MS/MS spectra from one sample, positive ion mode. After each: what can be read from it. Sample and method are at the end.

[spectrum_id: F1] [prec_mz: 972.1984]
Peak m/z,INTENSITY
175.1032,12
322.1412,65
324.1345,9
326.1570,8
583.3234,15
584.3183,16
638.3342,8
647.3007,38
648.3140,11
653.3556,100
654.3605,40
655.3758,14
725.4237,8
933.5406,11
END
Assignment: No annotation. Observed at 4.7 min.

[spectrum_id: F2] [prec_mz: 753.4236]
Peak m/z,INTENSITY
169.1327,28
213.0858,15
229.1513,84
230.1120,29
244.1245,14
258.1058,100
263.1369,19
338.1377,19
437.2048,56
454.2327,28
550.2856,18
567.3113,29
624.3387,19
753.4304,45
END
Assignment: No annotation. Observed at 4.2 min.

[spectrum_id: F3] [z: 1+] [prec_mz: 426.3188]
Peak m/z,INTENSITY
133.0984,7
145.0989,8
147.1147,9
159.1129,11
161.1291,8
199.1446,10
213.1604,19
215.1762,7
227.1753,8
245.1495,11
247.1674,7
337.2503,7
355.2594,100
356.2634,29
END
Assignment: C24H40O5, seen as [M+NH4]+. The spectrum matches cholic acid, OC1CC2C(C(O)CC3CC(O)CCC32C)C2CCC(C(C)CCC(=O)O)C12C (MSI level 2). Observed at 5.4 min.
Annotated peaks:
  145.0989 = C11H13+
  147.1147 = C11H15+
  337.2503 = C24H33O+ (H11NO4 lost)
  355.2594 = C24H35O2+ (H9NO3 lost)

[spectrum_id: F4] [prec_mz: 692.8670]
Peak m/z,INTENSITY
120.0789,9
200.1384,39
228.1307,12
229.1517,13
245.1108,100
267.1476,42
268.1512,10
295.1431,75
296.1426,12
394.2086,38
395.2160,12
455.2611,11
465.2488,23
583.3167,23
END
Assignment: Unassigned. Observed at 4.5 min.

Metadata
Species: Mus musculus
Mass spectrometer: maXis
Preparation in this study: Fecal cultures exposed to bile acid conjugates, extracted, and analysed by LC-MS/MS on a Bruker maXis qTOF.
Material: fecal culture
Method: LC-MS maXis
Dose: 5 uM
Treatment: Phe-conjugated bile acid
Study: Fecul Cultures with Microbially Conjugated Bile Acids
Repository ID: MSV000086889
